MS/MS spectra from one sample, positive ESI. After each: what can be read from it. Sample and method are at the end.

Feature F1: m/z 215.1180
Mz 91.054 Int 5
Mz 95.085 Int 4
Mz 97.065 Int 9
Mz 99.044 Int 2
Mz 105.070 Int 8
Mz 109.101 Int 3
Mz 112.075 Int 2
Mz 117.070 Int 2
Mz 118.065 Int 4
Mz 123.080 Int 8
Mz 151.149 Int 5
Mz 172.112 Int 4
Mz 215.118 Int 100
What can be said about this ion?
Ion C13H15N2O+, likely [M+H]+ of C13H14N2O; structure open. Estimated probability 0.95. Observed at 254 s.
Assigned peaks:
91.054 C7H7+ (loss of C6H8N2O)
95.085 C7H11+ (loss of C6H4N2O)
97.065 C6H9O+ (loss of C7H6N2)
105.070 C8H9+ (loss of C5H6N2O)
112.075 C6H10NO+ (loss of C7H5N)
117.070 C9H9+ (loss of C4H6N2O)
118.065 C8H8N+ (loss of C5H7NO)
123.080 C8H11O+ (loss of C5H4N2)
172.112 C12H14N+ (loss of HNCO)
215.118 precursor
Chance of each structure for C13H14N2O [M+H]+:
4-benzylidene-2-propan-2-yl-1H-imidazol-5-one, CC(C)C1=NC(=Cc2ccccc2)C(=O)N1, p=0.17
4-benzylidene-2-propyl-1H-imidazol-5-one, CCCC1=NC(=Cc2ccccc2)C(=O)N1, p=0.06
not listed, p=0.77

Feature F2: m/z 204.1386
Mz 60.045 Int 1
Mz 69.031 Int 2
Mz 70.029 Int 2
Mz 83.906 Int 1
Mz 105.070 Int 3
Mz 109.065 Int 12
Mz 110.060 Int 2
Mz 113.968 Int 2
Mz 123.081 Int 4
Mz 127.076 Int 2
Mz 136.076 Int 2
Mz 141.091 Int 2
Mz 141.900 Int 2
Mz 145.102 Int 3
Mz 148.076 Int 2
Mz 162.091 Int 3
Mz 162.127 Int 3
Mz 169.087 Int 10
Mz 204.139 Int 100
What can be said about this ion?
Ion formula C13H18NO+; adduct and structure open. Estimated probability 0.99. Observed at 255 s.
Assigned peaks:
60.045 C2H6NO+ (loss of C11H12)
70.029 C3H4NO+ (loss of C10H14)
105.070 C8H9+ (loss of C5H9NO)
109.065 C7H9O+ (loss of C6H9N)
110.060 C6H8NO+ (loss of C7H10)
123.081 C8H11O+ (loss of C5H7N)
136.076 C8H10NO+ (loss of C5H8)
145.102 C11H13+ (loss of C2H5NO)
148.076 C9H10NO+ (loss of C4H8)
162.127 C11H16N+ (loss of C2H2O)
204.139 precursor

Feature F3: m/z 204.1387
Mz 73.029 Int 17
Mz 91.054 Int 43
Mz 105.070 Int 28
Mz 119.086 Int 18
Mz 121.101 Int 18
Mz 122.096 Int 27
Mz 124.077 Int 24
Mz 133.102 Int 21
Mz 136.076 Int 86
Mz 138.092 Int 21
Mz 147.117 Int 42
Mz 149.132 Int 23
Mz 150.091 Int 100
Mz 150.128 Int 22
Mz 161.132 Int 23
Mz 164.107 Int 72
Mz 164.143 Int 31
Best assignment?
Ion formula C13H18NO+; adduct and structure open. Estimated probability 0.99. Observed at 258 s.
Assigned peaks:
91.054 C7H7+ (loss of C6H11NO)
105.070 C8H9+ (loss of C5H9NO)
119.086 C9H11+ (loss of C4H7NO)
121.101 C9H13+ (loss of C4H5NO)
122.096 C8H12N+ (loss of C5H6O)
124.077 C7H10NO+ (loss of C6H8)
133.102 C10H13+ (loss of C3H5NO)
136.076 C8H10NO+ (loss of C5H8)
138.092 C8H12NO+ (loss of C5H6)
147.117 C11H15+ (loss of C2H3NO)
149.132 C11H17+ (loss of C2HNO)
150.091 C9H12NO+ (loss of C4H6)
150.128 C10H16N+ (loss of C3H2O)
161.132 C12H17+ (loss of HNCO)
164.107 C10H14NO+ (loss of C3H4)

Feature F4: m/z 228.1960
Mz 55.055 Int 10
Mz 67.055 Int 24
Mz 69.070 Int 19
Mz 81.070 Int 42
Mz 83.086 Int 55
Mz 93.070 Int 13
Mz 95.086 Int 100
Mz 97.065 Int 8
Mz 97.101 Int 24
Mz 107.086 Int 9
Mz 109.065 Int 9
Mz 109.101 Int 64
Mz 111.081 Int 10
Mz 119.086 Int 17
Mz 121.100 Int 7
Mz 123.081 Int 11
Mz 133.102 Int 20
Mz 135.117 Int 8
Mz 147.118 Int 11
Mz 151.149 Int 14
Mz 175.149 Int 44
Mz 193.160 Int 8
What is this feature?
Ion formula C13H26NO2+; adduct and structure open. Estimated probability 1.00. Observed at 259 s.
Assigned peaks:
55.055 C4H7+ (loss of C9H19NO2)
67.055 C5H7+ (loss of C8H19NO2)
69.070 C5H9+ (loss of C8H17NO2)
81.070 C6H9+ (loss of C7H17NO2)
83.086 C6H11+ (loss of C7H15NO2)
93.070 C7H9+ (loss of C6H17NO2)
95.086 C7H11+ (loss of C6H15NO2)
97.065 C6H9O+ (loss of C7H17NO)
97.101 C7H13+ (loss of C6H13NO2)
107.086 C8H11+ (loss of C5H15NO2)
109.065 C7H9O+ (loss of C6H17NO)
109.101 C8H13+ (loss of C5H13NO2)
111.081 C7H11O+ (loss of C6H15NO)
119.086 C9H11+ (loss of C4H15NO2)
123.081 C8H11O+ (loss of C5H15NO)
133.102 C10H13+ (loss of C3H13NO2)
135.117 C10H15+ (loss of C3H11NO2)
147.118 C11H15+ (loss of C2H11NO2)
151.149 C11H19+ (loss of C2H7NO2)
175.149 C13H19+ (loss of 2 H2O + NH3)
193.160 C13H21O+ (loss of H2O + NH3)

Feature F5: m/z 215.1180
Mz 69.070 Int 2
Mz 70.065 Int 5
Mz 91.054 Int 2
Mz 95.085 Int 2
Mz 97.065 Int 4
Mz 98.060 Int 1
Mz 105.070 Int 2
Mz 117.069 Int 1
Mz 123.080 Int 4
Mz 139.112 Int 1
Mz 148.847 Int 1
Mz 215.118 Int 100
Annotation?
Ion C13H15N2O+, likely [M+H]+ of C13H14N2O; structure open. Estimated probability 0.89. Observed at 261 s.
Assigned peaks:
69.070 C5H9+ (loss of C8H6N2O)
70.065 C4H8N+ (loss of C9H7NO)
91.054 C7H7+ (loss of C6H8N2O)
95.085 C7H11+ (loss of C6H4N2O)
97.065 C6H9O+ (loss of C7H6N2)
98.060 C5H8NO+ (loss of C8H7N)
105.070 C8H9+ (loss of C5H6N2O)
117.069 C9H9+ (loss of C4H6N2O)
123.080 C8H11O+ (loss of C5H4N2)
215.118 precursor
Chance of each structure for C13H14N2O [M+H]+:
4-benzylidene-2-propan-2-yl-1H-imidazol-5-one, CC(C)C1=NC(=Cc2ccccc2)C(=O)N1, p=0.16
4-benzylidene-2-propyl-1H-imidazol-5-one, CCCC1=NC(=Cc2ccccc2)C(=O)N1, p=0.06
not listed, p=0.78

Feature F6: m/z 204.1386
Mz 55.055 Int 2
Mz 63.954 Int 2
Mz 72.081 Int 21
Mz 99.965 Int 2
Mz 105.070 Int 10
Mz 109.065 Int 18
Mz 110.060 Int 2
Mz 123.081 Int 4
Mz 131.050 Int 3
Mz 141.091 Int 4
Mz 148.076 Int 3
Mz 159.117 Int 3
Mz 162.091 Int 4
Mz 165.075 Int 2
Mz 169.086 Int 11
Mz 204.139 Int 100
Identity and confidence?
Ion formula C13H18NO+; adduct and structure open. Estimated probability 1.00. Observed at 261 s.
Assigned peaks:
55.055 C4H7+ (loss of C9H11NO)
72.081 C4H10N+ (loss of C9H8O)
105.070 C8H9+ (loss of C5H9NO)
109.065 C7H9O+ (loss of C6H9N)
110.060 C6H8NO+ (loss of C7H10)
123.081 C8H11O+ (loss of C5H7N)
131.050 C9H7O+ (loss of C4H11N)
148.076 C9H10NO+ (loss of C4H8)
159.117 C12H15+ (loss of CH3NO)
162.091 C10H12NO+ (loss of C3H6)
204.139 precursor

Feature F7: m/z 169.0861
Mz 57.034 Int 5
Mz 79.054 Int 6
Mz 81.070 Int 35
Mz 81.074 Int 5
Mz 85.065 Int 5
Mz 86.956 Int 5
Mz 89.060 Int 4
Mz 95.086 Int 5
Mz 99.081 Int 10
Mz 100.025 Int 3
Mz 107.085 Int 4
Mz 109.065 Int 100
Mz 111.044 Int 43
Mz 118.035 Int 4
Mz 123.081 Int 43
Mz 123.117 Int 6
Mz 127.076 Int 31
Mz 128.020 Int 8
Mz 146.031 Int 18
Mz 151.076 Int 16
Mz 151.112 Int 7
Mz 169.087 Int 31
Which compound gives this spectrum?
Ion formula C9H13O3+; adduct and structure open. Estimated probability 1.00. Observed at 262 s.
Assigned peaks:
57.034 C3H5O+ (loss of C6H8O2)
79.054 C6H7+ (loss of C3H6O3)
81.070 C6H9+ (loss of C3H4O3)
85.065 C5H9O+ (loss of C4H4O2)
89.060 C4H9O2+ (loss of C5H4O)
95.086 C7H11+ (loss of C2H2O3)
99.081 C6H11O+ (loss of C3H2O2)
109.065 C7H9O+ (loss of C2H4O2)
111.044 C6H7O2+ (loss of C3H6O)
123.081 C8H11O+ (loss of CH2O2)
127.076 C7H11O2+ (loss of C2H2O)
151.076 C9H11O2+ (loss of H2O)
169.087 precursor

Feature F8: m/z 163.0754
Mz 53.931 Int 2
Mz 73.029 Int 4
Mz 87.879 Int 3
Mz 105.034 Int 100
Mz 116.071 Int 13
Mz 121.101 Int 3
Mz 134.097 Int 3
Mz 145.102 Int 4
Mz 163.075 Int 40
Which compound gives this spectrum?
Ion formula C10H11O2+; adduct and structure open. Estimated probability 1.00. Observed at 264 s.
Assigned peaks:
73.029 C3H5O2+ (loss of C7H6)
105.034 C7H5O+ (loss of C3H6O)
163.075 precursor
Chance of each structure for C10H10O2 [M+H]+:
Benzoylacetone, CC(=O)CC(=O)c1ccccc1, p=0.48
Allyl benzoate, C=CCOC(=O)c1ccccc1, p=0.10
not listed, p=0.42

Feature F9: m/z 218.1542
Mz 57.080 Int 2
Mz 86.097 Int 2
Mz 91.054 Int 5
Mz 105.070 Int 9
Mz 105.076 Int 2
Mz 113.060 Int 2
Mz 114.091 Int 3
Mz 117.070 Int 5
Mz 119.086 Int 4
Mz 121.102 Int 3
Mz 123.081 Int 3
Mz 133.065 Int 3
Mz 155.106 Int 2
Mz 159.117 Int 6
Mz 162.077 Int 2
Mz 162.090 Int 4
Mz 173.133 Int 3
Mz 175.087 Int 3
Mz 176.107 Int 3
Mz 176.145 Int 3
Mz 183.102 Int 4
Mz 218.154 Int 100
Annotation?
Ion formula C14H20NO+; adduct and structure open. Estimated probability 1.00. Observed at 265 s.
Assigned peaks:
86.097 C5H12N+ (loss of C9H8O)
91.054 C7H7+ (loss of C7H13NO)
105.070 C8H9+ (loss of C6H11NO)
114.091 C6H12NO+ (loss of C8H8)
117.070 C9H9+ (loss of C5H11NO)
119.086 C9H11+ (loss of C5H9NO)
121.102 C9H13+ (loss of C5H7NO)
123.081 C8H11O+ (loss of C6H9N)
133.065 C9H9O+ (loss of C5H11N)
159.117 C12H15+ (loss of C2H5NO)
173.133 C13H17+ (loss of CH3NO)
176.107 C11H14NO+ (loss of C3H6)
176.145 C12H18N+ (loss of C2H2O)
218.154 precursor

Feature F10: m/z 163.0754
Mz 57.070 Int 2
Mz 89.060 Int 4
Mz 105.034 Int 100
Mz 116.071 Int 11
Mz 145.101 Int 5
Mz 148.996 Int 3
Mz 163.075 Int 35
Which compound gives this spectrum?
Ion formula C10H11O2+; adduct and structure open. Estimated probability 1.00. Observed at 269 s.
Assigned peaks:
105.034 C7H5O+ (loss of C3H6O)
163.075 precursor
Chance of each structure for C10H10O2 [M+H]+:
Benzoylacetone, CC(=O)CC(=O)c1ccccc1, p=0.48
Allyl benzoate, C=CCOC(=O)c1ccccc1, p=0.10
not listed, p=0.42

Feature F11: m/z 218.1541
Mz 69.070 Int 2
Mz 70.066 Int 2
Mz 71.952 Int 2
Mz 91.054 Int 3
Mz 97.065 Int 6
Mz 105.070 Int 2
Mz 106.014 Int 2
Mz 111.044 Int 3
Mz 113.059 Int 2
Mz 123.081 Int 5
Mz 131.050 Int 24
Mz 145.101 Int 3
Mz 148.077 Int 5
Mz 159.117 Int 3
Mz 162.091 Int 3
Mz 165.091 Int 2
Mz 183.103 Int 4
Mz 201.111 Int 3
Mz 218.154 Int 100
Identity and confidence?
Ion C14H20NO+, likely [M+H]+ of C14H19NO; structure open. Estimated probability 0.93. Observed at 272 s.
Assigned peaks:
69.070 C5H9+ (loss of C9H11NO)
70.066 C4H8N+ (loss of C10H12O)
91.054 C7H7+ (loss of C7H13NO)
97.065 C6H9O+ (loss of C8H11N)
105.070 C8H9+ (loss of C6H11NO)
123.081 C8H11O+ (loss of C6H9N)
131.050 C9H7O+ (loss of C5H13N)
145.101 C11H13+ (loss of C3H7NO)
148.077 C9H10NO+ (loss of C5H10)
159.117 C12H15+ (loss of C2H5NO)
162.091 C10H12NO+ (loss of C4H8)
218.154 precursor
Chance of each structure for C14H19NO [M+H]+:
N-(2-methylbutyl)-3-phenylprop-2-enamide, CCC(C)CNC(=O)C=Cc1ccccc1, p=0.17
N-pentyl-3-phenylprop-2-enamide, CCCCCNC(=O)C=Cc1ccccc1, p=0.12
N-(3-methylbutyl)-3-phenylprop-2-enamide, CC(C)CCNC(=O)C=Cc1ccccc1, p=0.06
not listed, p=0.65

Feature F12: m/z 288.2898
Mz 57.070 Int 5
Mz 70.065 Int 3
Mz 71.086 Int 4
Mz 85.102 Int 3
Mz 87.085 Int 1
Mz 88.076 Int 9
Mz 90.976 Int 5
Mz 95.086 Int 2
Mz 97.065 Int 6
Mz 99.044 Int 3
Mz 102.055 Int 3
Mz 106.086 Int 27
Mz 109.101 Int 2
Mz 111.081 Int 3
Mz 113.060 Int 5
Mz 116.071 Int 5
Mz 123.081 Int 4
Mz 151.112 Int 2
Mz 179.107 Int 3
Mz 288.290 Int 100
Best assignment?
Ion formula C17H38NO2+; adduct and structure open. Estimated probability 1.00. Observed at 275 s.
Assigned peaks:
57.070 C4H9+
71.086 C5H11+
85.102 C6H13+
95.086 C7H11+ (loss of C10H27NO2)
97.065 C6H9O+ (loss of C11H29NO)
109.101 C8H13+ (loss of C9H25NO2)
111.081 C7H11O+ (loss of C10H27NO)
288.290 precursor

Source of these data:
Source: Homo sapiens
Mass spectrometer: Q Exactive
Method: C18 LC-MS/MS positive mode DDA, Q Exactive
Material: tooth crown (enamel and dentin)
Treatment: hydrogen peroxide bleaching
Project: phase 3 300 human teeth samples
Keywords: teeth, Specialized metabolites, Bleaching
